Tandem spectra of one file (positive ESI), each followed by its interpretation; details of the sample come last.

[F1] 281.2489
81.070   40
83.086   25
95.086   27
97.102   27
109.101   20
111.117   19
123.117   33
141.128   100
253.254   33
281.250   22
Composition C18H33O2+; not identified further. (p = 1.00). tR 388 s.

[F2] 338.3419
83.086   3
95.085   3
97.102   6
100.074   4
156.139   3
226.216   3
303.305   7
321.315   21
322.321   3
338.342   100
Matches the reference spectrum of FA 22:1 amide: C22H43NO, ion [M+H]+. tR 495 s.

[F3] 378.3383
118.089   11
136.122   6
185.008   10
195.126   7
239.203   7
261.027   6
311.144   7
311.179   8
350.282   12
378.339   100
No annotation. tR 418 s.

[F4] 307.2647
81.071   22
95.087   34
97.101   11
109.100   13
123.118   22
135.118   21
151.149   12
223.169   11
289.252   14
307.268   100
Not annotated. tR 441 s.

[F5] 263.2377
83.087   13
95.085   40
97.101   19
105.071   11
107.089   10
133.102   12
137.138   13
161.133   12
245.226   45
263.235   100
Composition C18H31O+; not identified further. Possibly formed in the source. (p = 1.00). tR 398 s.

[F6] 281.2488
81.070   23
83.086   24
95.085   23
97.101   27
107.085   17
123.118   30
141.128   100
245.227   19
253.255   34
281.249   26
Composition C18H33O2+; not identified further. (p = 1.00). tR 390 s.

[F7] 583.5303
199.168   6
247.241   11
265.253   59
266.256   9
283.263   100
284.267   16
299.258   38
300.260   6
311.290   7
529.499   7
Likely formula C36H70O5 ([M+H]+, ion C36H71O5+). (p = 0.96). tR 563 s.
Possible structures for C36H70O5 [M+H]+ (probability): 0.13 12-(12-hydroxyoctadecanoyloxy)octadecanoic acid, CCCCCCC(O)CCCCCCCCCCC(=O)OC(CCCCCC)CCCCCCCCCCC(=O)O | 0.06 12-(7-hydroxyoctadecanoyloxy)octadecanoic acid, CCCCCCCCCCCC(O)CCCCCC(=O)OC(CCCCCC)CCCCCCCCCCC(=O)O | 0.81 something else

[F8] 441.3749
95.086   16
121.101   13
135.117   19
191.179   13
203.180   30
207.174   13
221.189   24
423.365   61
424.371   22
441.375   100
Composition C30H49O2+; not identified further. (p = 1.00). tR 390 s.

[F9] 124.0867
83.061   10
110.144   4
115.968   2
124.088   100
Composition C6H10N3+; not identified further. (p = 0.97). tR 453 s.

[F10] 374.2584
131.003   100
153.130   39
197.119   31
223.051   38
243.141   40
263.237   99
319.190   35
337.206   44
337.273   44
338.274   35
No confident match or formula. tR 401 s.

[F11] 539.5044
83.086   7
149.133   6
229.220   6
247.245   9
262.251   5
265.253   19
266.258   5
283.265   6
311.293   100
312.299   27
Composition C34H67O4+; not identified further. (p = 1.00). tR 556 s.

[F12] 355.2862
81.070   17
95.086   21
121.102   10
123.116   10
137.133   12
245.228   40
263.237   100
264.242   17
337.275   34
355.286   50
[M+H]+ of MG 18:2, C21H38O4; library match, given at the level the spectrum supports. Double-bond position and branching are not determined. tR 404 s.

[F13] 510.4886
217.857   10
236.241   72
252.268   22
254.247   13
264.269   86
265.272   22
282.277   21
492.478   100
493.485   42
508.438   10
Lipid: Cer 18:1;O2/14:0 (C32H63NO3, [M+H]+). tR 550 s.

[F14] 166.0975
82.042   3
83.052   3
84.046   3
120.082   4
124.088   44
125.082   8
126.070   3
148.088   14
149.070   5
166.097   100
Likely formula C8H11N3O ([M+H]+, ion C8H12N3O+). (p = 0.84). tR 519 s.
Possible structures for C8H11N3O [M+H]+ (probability): 0.09 N-(2,5-dimethylpyrimidin-4-yl)acetamide, CC(=O)Nc1nc(C)ncc1C (in silico) | 0.04 CC(=O)Nc1cnc(C)nc1C (in silico) | 0.04 CC(=O)Nc1nc(C)cnc1C (in silico) | 0.83 something else

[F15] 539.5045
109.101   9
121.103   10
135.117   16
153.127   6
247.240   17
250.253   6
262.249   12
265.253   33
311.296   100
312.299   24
Composition C34H67O4+; not identified further. (p = 1.00). tR 555 s.

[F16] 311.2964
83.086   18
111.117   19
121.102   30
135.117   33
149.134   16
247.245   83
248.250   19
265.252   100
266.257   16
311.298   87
Likely formula C20H38O2 ([M+H]+, ion C20H39O2+). (p = 0.97). tR 446 s.

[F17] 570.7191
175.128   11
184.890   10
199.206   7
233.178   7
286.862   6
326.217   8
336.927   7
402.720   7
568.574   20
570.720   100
Not annotated. tR 515 s.

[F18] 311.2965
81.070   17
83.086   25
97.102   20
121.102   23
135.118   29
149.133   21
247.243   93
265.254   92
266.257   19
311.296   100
FA 18:1 ethyl ester, C20H38O2, [M+H]+ (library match). tR 447 s.

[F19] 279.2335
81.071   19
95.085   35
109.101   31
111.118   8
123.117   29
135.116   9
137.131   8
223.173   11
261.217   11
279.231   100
Composition C18H31O2+; not identified further. (p = 0.98). tR 408 s.

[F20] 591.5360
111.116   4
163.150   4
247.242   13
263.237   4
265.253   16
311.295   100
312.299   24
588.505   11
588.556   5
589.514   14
Composition C38H71O4+; not identified further. (p = 0.98). tR 564 s.

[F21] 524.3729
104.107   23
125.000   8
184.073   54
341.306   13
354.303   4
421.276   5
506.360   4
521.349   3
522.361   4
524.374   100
Lipid: LPC 18:0 (C26H54NO7P, [M+H]+). The spectrum gives chain length, not branching or attachment site. tR 420 s.

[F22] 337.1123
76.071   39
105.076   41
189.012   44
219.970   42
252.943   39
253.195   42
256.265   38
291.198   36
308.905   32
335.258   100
Not annotated. tR 440 s.

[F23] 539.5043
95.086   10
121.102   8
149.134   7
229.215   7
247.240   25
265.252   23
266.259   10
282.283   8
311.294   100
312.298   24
Composition C34H67O4+; not identified further. (p = 1.00). tR 557 s.

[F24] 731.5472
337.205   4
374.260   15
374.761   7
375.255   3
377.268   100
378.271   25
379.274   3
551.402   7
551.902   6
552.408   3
Composition C42H76NaO8+; not identified further. (p = 0.99). tR 404 s.

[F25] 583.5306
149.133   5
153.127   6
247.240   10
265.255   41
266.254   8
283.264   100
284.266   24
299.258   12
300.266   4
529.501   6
Likely formula C36H70O5 ([M+H]+, ion C36H71O5+). Likely class: Fatty Acyls. (p = 0.95). tR 564 s.
Possible structures for C36H70O5 [M+H]+ (probability): 0.13 12-(12-hydroxyoctadecanoyloxy)octadecanoic acid, CCCCCCC(O)CCCCCCCCCCC(=O)OC(CCCCCC)CCCCCCCCCCC(=O)O | 0.06 12-(7-hydroxyoctadecanoyloxy)octadecanoic acid, CCCCCCCCCCCC(O)CCCCCC(=O)OC(CCCCCC)CCCCCCCCCCC(=O)O | 0.81 something else

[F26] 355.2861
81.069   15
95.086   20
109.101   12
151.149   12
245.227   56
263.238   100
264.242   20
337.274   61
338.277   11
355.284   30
[M+H]+ of MG 18:2, C21H38O4; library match, given at the level the spectrum supports. tR 400 s.

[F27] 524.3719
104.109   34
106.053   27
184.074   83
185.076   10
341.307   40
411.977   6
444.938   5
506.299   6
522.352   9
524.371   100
Level 3: LPC 18:0 | C26H54NO7P | [M+H]+. tR 419 s.

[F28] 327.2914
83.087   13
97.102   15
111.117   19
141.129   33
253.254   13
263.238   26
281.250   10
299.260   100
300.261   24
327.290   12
Likely formula C20H38O3 ([M+H]+, ion C20H39O3+). (p = 0.97). tR 456 s.
Possible structures for C20H38O3 [M+H]+ (probability): 0.25 ethyl 10-oxooctadecanoate, CCCCCCCCC(=O)CCCCCCCCC(=O)OCC | 0.75 something else

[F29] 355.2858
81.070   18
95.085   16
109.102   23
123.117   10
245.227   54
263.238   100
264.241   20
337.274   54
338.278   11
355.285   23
Lipid MG 18:2 (C21H38O4, [M+H]+), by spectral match. tR 399 s.

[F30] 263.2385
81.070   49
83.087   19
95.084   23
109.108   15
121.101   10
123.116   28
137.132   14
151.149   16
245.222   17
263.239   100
Composition C18H31O+; not identified further. Possibly formed in the source. (p = 0.91). tR 404 s.

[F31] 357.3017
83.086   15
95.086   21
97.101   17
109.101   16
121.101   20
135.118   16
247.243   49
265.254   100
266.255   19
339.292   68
C21H40O4, seen as [M+H]+: MG 18:1. tR 425 s.

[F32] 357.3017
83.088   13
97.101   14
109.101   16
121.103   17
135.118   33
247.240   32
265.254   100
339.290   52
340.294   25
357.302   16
[M+H]+ of C21H40O4. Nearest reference: MG 18:1; the fit is partial. The chain is known only by its carbons and double bonds. tR 423 s.

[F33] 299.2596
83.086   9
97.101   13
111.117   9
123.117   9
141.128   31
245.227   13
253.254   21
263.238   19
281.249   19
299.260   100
Composition C18H35O3+; not identified further. (p = 1.00). tR 389 s.

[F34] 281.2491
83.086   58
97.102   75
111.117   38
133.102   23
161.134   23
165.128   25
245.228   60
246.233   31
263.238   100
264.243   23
Likely formula C18H32O2 ([M+H]+, ion C18H33O2+). (p = 0.84). tR 428 s.

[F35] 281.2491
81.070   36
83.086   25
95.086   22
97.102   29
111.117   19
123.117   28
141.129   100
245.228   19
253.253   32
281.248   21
Composition C18H33O2+; not identified further. (p = 1.00). tR 389 s.

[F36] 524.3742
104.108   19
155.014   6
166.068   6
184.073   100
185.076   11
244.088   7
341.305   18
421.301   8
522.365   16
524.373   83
Fragments are those of a lysophosphatidylcholine. Mass fits LPC 18:0, C26H54NO7P, as [M+H]+. tR 418 s.

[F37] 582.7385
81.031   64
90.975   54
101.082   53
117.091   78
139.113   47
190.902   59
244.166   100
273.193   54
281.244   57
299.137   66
Not annotated. tR 526 s.

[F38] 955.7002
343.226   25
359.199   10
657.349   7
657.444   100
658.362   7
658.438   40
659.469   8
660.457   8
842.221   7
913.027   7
No confident match or formula. tR 391 s.

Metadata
Organism: Homo sapiens
Acquired on: impact
Preparation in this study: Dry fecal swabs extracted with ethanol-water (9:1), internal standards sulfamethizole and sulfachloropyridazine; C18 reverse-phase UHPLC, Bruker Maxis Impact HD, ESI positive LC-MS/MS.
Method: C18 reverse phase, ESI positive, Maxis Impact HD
Clinical group: healthy
Time: day 24
Material: feces
Extract: ethanol-water (9:1)
Data set: Malawi Legume Study
